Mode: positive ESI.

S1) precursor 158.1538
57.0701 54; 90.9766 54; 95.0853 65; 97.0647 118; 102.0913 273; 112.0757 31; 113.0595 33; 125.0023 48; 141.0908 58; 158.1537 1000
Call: Ion C9H20NO+, likely [M+H]+ of C9H19NO; structure open. Confidence 0.90. RT 296 s.
Assigned peaks: 57.0701 C4H9+; 95.0853 C7H11+; 102.0913 C5H12NO+; 158.1537 C9H20NO+ precursor

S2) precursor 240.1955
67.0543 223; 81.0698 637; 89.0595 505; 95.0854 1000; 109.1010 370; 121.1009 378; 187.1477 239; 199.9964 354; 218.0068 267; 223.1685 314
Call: The ion is C14H26NO2+. Confidence 0.99. RT 302 s.
Assigned peaks: 67.0543 C5H7+; 81.0698 C6H9+; 95.0854 C7H11+; 109.1010 C8H13+; 121.1009 C9H13+; 187.1477 C14H19+; 223.1685 C14H23O2+

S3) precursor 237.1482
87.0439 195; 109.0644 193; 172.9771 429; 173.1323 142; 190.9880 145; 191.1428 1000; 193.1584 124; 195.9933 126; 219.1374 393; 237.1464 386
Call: Ion C14H21O3+, likely [M+H]+ of C14H20O3; structure open. Confidence 0.94. RT 305 s.
Assigned peaks: 87.0439 C4H7O2+; 109.0644 C7H9O+; 173.1323 C13H17+; 191.1428 C13H19O+; 193.1584 C13H21O+; 219.1374 C14H19O2+; 237.1464 C14H21O3+ precursor

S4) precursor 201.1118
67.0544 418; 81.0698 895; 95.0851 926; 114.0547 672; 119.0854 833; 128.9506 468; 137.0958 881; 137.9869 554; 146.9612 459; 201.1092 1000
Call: Ion C10H17O4+, likely [M+H]+ of C10H16O4; structure open. Confidence 0.91. RT 305 s.
Assigned peaks: 67.0544 C5H7+; 81.0698 C6H9+; 95.0851 C7H11+; 119.0854 C9H11+; 137.0958 C9H13O+

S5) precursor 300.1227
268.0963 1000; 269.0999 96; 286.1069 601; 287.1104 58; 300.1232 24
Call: Ion C17H18NO4+, likely [M+H]+ of C17H17NO4; structure open. Likely class: Coumarins and derivatives. Confidence 0.96. RT 307 s.
Assigned peaks: 268.0963 C16H14NO3+; 286.1069 C16H16NO4+; 300.1232 C17H18NO4+ precursor
Possible structures for C17H17NO4 [M+H]+ (probability): COC(=O)c1cc2cc3c4c(c2oc1=O)CCCN4CCC3 (in silico) 0.20; something else 0.80

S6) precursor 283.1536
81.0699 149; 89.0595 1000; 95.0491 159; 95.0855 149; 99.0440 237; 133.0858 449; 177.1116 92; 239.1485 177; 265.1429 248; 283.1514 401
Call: Ion C15H23O5+, likely [M+H]+ of C15H22O5; structure open. Confidence 0.87. RT 315 s.
Assigned peaks: 81.0699 C6H9+; 89.0595 C4H9O2+; 95.0491 C6H7O+; 95.0855 C7H11+; 99.0440 C5H7O2+; 133.0858 C6H13O3+; 177.1116 C8H17O4+; 265.1429 C15H21O4+; 283.1514 C15H23O5+ precursor

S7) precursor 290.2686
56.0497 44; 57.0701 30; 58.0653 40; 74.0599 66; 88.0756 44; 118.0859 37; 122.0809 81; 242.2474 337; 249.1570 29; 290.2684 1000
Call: The ion is C16H36NO3+. Likely class: Organonitrogen compounds. Confidence 0.99. RT 317 s.
Assigned peaks: 56.0497 C3H6N+; 57.0701 C4H9+; 58.0653 C3H8N+; 74.0599 C3H8NO+; 88.0756 C4H10NO+; 118.0859 C5H12NO2+; 122.0809 C4H12NO3+; 242.2474 C15H32NO+; 290.2684 C16H36NO3+ precursor

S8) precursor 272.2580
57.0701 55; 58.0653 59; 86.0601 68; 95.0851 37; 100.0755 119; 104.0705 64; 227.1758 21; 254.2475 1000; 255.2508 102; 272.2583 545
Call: Ion C16H34NO2+, likely [M+H]+ of C16H33NO2; structure open. Confidence 0.80. RT 320 s.
Assigned peaks: 57.0701 C4H9+; 58.0653 C3H8N+; 86.0601 C4H8NO+; 100.0755 C5H10NO+; 104.0705 C4H10NO2+; 254.2475 C16H32NO+; 272.2583 C16H34NO2+ precursor
Possible structures for C16H33NO2 [M+H]+ (probability): CCCCCCCCCCCCN1CCOC(O)C1 (in silico) 0.11; something else 0.89

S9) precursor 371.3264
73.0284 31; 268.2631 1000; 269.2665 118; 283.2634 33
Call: The ion is C21H43N2O3+. Confidence 0.95. RT 345 s.
Assigned peaks: 268.2631 C17H34NO+

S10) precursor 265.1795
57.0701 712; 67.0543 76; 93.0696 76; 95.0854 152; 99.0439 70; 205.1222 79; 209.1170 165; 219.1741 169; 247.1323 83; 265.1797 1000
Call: The ion is C16H25O3+. Confidence 1.00. RT 348 s.
Assigned peaks: 57.0701 C4H9+; 67.0543 C5H7+; 93.0696 C7H9+; 95.0854 C7H11+; 99.0439 C5H7O2+; 205.1222 C13H17O2+; 209.1170 C12H17O3+; 219.1741 C15H23O+; 265.1797 C16H25O3+ precursor

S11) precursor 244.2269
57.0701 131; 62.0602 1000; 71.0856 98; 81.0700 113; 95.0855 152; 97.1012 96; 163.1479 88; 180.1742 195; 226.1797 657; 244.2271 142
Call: N-acylethanolamine; NAE 12:0; C14H29NO2; [M+H]+. RT 352 s.
Assigned peaks: 57.0701 C4H9+; 62.0602 C2H8NO+; 71.0856 C5H11+; 81.0700 C6H9+; 95.0855 C7H11+; 97.1012 C7H13+; 163.1479 C12H19+; 180.1742 C12H22N+; 244.2271 C14H30NO2+ precursor

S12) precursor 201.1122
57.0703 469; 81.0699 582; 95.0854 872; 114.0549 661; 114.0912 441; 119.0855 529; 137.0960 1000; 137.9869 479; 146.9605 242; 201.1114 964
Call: Ion C10H17O4+, likely [M+H]+ of C10H16O4; structure open. Confidence 0.90. RT 358 s.
Assigned peaks: 57.0703 C4H9+; 81.0699 C6H9+; 95.0854 C7H11+; 119.0855 C9H11+; 137.0960 C9H13O+; 201.1114 C10H17O4+ precursor

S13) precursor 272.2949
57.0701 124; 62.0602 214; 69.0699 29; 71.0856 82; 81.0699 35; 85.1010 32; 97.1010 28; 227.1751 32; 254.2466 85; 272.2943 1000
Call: Ion C17H38NO+, likely [M+H]+ of C17H37NO; structure open. Confidence 0.94. RT 364 s.
Assigned peaks: 57.0701 C4H9+; 62.0602 C2H8NO+; 69.0699 C5H9+; 71.0856 C5H11+; 81.0699 C6H9+; 85.1010 C6H13+; 97.1010 C7H13+; 272.2943 C17H38NO+ precursor

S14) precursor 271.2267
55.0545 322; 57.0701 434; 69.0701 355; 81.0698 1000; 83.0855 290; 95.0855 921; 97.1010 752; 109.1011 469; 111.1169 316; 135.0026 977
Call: The ion is C16H31O3+. Confidence 0.97. RT 368 s.
Assigned peaks: 55.0545 C4H7+; 57.0701 C4H9+; 69.0701 C5H9+; 81.0698 C6H9+; 83.0855 C6H11+; 95.0855 C7H11+; 97.1010 C7H13+; 109.1011 C8H13+; 111.1169 C8H15+

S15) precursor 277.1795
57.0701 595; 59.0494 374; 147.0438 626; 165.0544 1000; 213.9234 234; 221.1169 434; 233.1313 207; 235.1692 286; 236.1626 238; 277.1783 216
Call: Ion C17H25O3+, likely [M+H]+ of C17H24O3; structure open. Confidence 0.95. RT 371 s.
Assigned peaks: 57.0701 C4H9+; 59.0494 C3H7O+; 147.0438 C9H7O2+; 165.0544 C9H9O3+; 221.1169 C13H17O3+; 235.1692 C15H23O2+; 277.1783 C17H25O3+ precursor
Possible structures for C17H24O3 [M+H]+ (probability): 3,5-Di-tert-butyl-4-hydroxycinnamic acid, (E)-, CC(C)(C)c1cc(C=CC(=O)O)cc(C(C)(C)C)c1O 0.47; something else 0.53

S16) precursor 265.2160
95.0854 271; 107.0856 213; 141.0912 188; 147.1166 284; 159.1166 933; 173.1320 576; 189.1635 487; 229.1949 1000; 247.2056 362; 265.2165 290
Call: The ion is C17H29O2+. Confidence 0.99. RT 379 s.
Assigned peaks: 95.0854 C7H11+; 107.0856 C8H11+; 141.0912 C8H13O2+; 147.1166 C11H15+; 189.1635 C14H21+; 229.1949 C17H25+; 247.2056 C17H27O+; 265.2165 C17H29O2+ precursor

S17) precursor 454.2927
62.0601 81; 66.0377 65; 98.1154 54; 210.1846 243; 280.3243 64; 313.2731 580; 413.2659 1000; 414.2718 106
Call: The ion is C21H45NO7P+. Likely class: Glycerophospholipids. Confidence 1.00. RT 385 s.
Assigned peaks: 62.0601 C2H8NO+; 210.1846 C13H24NO+; 313.2731 C19H37O3+; 413.2659 C19H42O7P+

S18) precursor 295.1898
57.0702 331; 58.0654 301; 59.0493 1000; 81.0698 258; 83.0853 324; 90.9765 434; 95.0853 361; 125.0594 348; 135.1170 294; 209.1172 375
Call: Ion C17H27O4+, likely [M+H]+ of C17H26O4; structure open. Confidence 0.95. RT 389 s.
Assigned peaks: 57.0702 C4H9+; 59.0493 C3H7O+; 81.0698 C6H9+; 83.0853 C6H11+; 95.0853 C7H11+; 125.0594 C7H9O2+; 135.1170 C10H15+; 209.1172 C12H17O3+
Possible structures for C17H26O4 [M+H]+ (probability): C=C1C(C)CCC2(C)C1CC=C1C(OC)OC(OC)C12O 0.11; C=C1CCC2C(C)(C(=O)OC)CCCC2(C)C1CC(=O)O 0.06; something else 0.83

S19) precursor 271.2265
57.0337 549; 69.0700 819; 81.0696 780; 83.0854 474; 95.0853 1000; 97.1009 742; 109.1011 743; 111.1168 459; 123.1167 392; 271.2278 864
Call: The ion is C16H31O3+. Confidence 0.99. RT 390 s.
Assigned peaks: 57.0337 C3H5O+; 69.0700 C5H9+; 81.0696 C6H9+; 83.0854 C6H11+; 95.0853 C7H11+; 97.1009 C7H13+; 109.1011 C8H13+; 111.1168 C8H15+; 123.1167 C9H15+; 271.2278 C16H31O3+ precursor
Possible structures for C16H30O3 [M+H]+ (probability): 9-Oxohexadecanoic acid, CCCCCCCC(=O)CCCCCCCC(=O)O 0.24; 10-keto palmitic acid, CCCCCCC(=O)CCCCCCCCC(=O)O 0.05; something else 0.71

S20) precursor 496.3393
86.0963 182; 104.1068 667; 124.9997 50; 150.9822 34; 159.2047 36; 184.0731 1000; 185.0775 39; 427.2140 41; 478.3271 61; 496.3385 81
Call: Level 3: LPC 16:0 | C24H50NO7P | [M+H]+. RT 391 s.
Assigned peaks: 86.0963 C5H12N+; 104.1068 C5H14NO+; 124.9997 C2H6O4P+; 184.0731 C5H15NO4P+; 478.3271 C24H49NO6P+; 496.3385 C24H51NO7P+ precursor

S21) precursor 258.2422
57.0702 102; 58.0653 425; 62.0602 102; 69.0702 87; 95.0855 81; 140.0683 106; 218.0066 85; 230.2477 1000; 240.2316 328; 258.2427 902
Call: Ion C15H32NO2+, likely [M+H]+ of C15H31NO2; structure open. Confidence 0.81. RT 392 s.
Assigned peaks: 57.0702 C4H9+; 58.0653 C3H8N+; 62.0602 C2H8NO+; 69.0702 C5H9+; 95.0855 C7H11+; 230.2477 C14H32NO+; 240.2316 C15H30NO+; 258.2427 C15H32NO2+ precursor

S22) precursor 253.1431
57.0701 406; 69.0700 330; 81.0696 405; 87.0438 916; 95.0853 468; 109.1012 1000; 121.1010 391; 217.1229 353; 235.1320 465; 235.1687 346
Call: Ion C14H21O4+, likely [M+H]+ of C14H20O4; structure open. Confidence 0.95. RT 393 s.
Assigned peaks: 57.0701 C4H9+; 69.0700 C5H9+; 81.0696 C6H9+; 87.0438 C4H7O2+; 95.0853 C7H11+; 109.1012 C8H13+; 121.1010 C9H13+; 217.1229 C14H17O2+; 235.1320 C14H19O3+

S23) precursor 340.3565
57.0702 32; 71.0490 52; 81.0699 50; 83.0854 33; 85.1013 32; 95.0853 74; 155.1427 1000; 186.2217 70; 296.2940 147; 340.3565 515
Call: The ion is C22H46NO+. Confidence 0.99. RT 394 s.
Assigned peaks: 71.0490 C4H7O+; 81.0699 C6H9+; 95.0853 C7H11+; 155.1427 C10H19O+; 186.2217 C12H28N+; 296.2940 C19H38NO+; 340.3565 C22H46NO+ precursor

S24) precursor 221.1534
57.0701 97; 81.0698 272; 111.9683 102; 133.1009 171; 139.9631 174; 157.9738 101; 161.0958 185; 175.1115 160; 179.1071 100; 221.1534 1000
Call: The ion is C14H21O2+. Confidence 0.99. RT 397 s.
Assigned peaks: 57.0701 C4H9+; 81.0698 C6H9+; 133.1009 C10H13+; 161.0958 C11H13O+; 175.1115 C12H15O+; 179.1071 C11H15O2+; 221.1534 C14H21O2+ precursor

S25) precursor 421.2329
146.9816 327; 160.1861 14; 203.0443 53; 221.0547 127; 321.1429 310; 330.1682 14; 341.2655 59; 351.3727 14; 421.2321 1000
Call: Ion C18H39NaO7P+, likely [M+Na]+ of C18H39O7P; structure open. Likely class: Organic phosphoric acids and derivatives. Confidence 1.00. RT 404 s.
Assigned peaks: 146.9816 C2H5NaO4P+; 203.0443 C6H13NaO4P+; 221.0547 C6H15NaO5P+; 321.1429 C12H27NaO6P+; 341.2655 C18H38NaO4+; 421.2321 C18H39NaO7P+ precursor
Possible structures for C18H39O7P [M+Na]+ (probability): Tri(butoxyethyl)phosphate, CCCCOCCOP(=O)(OCCOCCCC)OCCOCCCC 0.17; something else 0.83

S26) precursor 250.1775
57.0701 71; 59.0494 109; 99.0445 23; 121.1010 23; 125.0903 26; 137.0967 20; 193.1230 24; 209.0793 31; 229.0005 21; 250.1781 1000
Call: The ion is C13H25NNaO2+. Another ion of the same compound would help confirm this. Confidence 0.98. RT 419 s.
Assigned peaks: 57.0701 C4H9+; 59.0494 C3H7O+; 99.0445 C5H7O2+; 121.1010 C9H13+; 137.0967 C9H13O+; 250.1781 C13H25NNaO2+ precursor

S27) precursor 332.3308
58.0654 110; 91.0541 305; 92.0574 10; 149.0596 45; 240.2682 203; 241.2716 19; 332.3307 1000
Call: The ion is C23H42N+. Likely class: Benzene and substituted derivatives. Confidence 1.00. RT 422 s.
Assigned peaks: 58.0654 C3H8N+; 91.0541 C7H7+; 240.2682 C16H34N+; 332.3307 C23H42N+ precursor

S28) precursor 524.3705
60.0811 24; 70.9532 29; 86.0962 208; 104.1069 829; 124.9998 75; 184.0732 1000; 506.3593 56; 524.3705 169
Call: Fragments are those of a lysophosphatidylcholine. Mass fits LPC 18:0, C26H54NO7P, as [M+H]+. Branching and the place of the chain on the backbone are not determined. RT 428 s.
Assigned peaks: 86.0962 C5H12N+; 104.1069 C5H14NO+; 124.9998 C2H6O4P+; 184.0732 C5H15NO4P+; 506.3593 C26H53NO6P+; 524.3705 C26H55NO7P+ precursor

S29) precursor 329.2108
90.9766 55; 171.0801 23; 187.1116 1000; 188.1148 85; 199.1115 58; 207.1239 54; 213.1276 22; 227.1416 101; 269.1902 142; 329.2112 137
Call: Ion C21H29O3+, likely [M+H]+ of C21H28O3; structure open. Likely class: Prenol lipids. Confidence 0.97. RT 433 s.
Assigned peaks: 187.1116 C13H15O+; 199.1115 C14H15O+; 269.1902 C19H25O+; 329.2112 C21H29O3+ precursor
Possible structures for C21H28O3 [M+H]+ (probability): methyl 7-oxodehydroabietate, COC(=O)C1(C)CCCC2(C)c3ccc(C(C)C)cc3C(=O)CC12 0.49; COC(=O)C1(C)CCCC2(C)c3cc(O)c(C(C)C)cc3C=CC12 0.14; C=C(C)c1cc(O)cc2c1CCC1C(C)(C(=O)OC)CCCC21C 0.06; something else 0.31

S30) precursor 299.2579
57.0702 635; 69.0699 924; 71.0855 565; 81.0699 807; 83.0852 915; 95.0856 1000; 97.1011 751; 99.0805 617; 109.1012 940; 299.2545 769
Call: The ion is C18H35O3+. Confidence 1.00. RT 434 s.
Assigned peaks: 57.0702 C4H9+; 69.0699 C5H9+; 71.0855 C5H11+; 81.0699 C6H9+; 83.0852 C6H11+; 95.0856 C7H11+; 97.1011 C7H13+; 99.0805 C6H11O+; 109.1012 C8H13+; 299.2545 C18H35O3+ precursor

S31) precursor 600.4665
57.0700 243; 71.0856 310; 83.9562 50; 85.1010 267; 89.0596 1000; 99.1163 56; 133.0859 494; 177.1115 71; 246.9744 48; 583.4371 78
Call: Putatively Polidocanol (C30H62O10, [M+NH4]+): CCCCCCCCCCCCOCCOCCOCCOCCOCCOCCOCCOCCOCCO Branching and double-bond position are not determined by this spectrum. Belongs to Organic oxygen compounds / Organooxygen compounds. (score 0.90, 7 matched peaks). RT 435 s.
Assigned peaks: 57.0700 C4H9+; 71.0856 C5H11+; 85.1010 C6H13+; 89.0596 C4H9O2+; 133.0859 C6H13O3+; 177.1115 C8H17O4+

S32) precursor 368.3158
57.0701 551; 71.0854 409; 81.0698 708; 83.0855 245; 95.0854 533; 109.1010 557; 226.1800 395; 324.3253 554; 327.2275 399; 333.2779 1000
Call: Ion C22H42NO3+, likely [M+H]+ of C22H41NO3; structure open. Confidence 0.72. RT 439 s.
Assigned peaks: 57.0701 C4H9+; 71.0854 C5H11+; 81.0698 C6H9+; 83.0855 C6H11+; 95.0854 C7H11+; 109.1010 C8H13+; 226.1800 C13H24NO2+; 324.3253 C21H42NO+; 333.2779 C22H37O2+

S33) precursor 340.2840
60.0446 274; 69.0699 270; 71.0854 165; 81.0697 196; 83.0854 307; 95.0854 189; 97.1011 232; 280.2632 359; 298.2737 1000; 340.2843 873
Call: The ion is C20H38NO3+. Confidence 1.00. RT 448 s.
Assigned peaks: 60.0446 C2H6NO+; 69.0699 C5H9+; 71.0854 C5H11+; 81.0697 C6H9+; 83.0854 C6H11+; 95.0854 C7H11+; 97.1011 C7H13+; 280.2632 C18H34NO+; 298.2737 C18H36NO2+; 340.2843 C20H38NO3+ precursor

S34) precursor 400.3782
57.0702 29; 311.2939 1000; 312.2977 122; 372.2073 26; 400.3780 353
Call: The ion is C24H50NO3+. Confidence 0.98. RT 458 s.
Assigned peaks: 311.2939 C20H39O2+; 400.3780 C24H50NO3+ precursor
Possible structures for C24H50NO3 [M]+ (probability): 2-hydroxyethyl-dimethyl-(2-octadecanoyloxyethyl)azanium, CCCCCCCCCCCCCCCCCC(=O)OCC[N+](C)(C)CCO 0.42; something else 0.58

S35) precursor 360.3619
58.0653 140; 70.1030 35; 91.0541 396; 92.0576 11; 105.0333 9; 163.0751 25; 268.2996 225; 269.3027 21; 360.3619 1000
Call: Cetalkonium, CCCCCCCCCCCCCCCC[N+](C)(C)Cc1ccccc1 or a close isomer (C25H46N, [M]+). Likely class: Benzene and substituted derivatives. Confidence 0.93. RT 460 s.
Assigned peaks: 58.0653 C3H8N+; 91.0541 C7H7+; 268.2996 C18H38N+; 360.3619 C25H46N+ precursor
Possible structures for C25H46N [M]+ (probability): Cetalkonium, CCCCCCCCCCCCCCCC[N+](C)(C)Cc1ccccc1 0.93; something else 0.07

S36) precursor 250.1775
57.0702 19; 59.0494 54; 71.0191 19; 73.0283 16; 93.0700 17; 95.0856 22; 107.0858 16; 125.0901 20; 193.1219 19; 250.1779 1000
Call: The ion is C13H25NNaO2+. Another ion of the same compound would help confirm this. Confidence 0.98. RT 462 s.
Assigned peaks: 57.0702 C4H9+; 59.0494 C3H7O+; 73.0283 C3H5O2+; 93.0700 C7H9+; 95.0856 C7H11+; 107.0858 C8H11+; 250.1779 C13H25NNaO2+ precursor

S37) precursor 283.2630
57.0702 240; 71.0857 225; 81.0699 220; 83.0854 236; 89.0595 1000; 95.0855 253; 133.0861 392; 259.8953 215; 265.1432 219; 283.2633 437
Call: The ion is C18H35O2+. Confidence 1.00. RT 463 s.
Assigned peaks: 57.0702 C4H9+; 71.0857 C5H11+; 81.0699 C6H9+; 83.0854 C6H11+; 95.0855 C7H11+; 283.2633 C18H35O2+ precursor

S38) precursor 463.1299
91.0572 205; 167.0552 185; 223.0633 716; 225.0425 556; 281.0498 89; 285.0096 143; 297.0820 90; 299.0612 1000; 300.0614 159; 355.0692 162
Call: The ion is C23H22F3N2O3S+. Confidence 0.99. RT 465 s.
Assigned peaks: 91.0572 C4H11S+; 299.0612 C16H13NO3S+•; 355.0692 C19H10F3N2O2+

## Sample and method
Acquired on: Q Exactive
Method: C18 positive ESI Q Exactive Plus
Run type: blank
Data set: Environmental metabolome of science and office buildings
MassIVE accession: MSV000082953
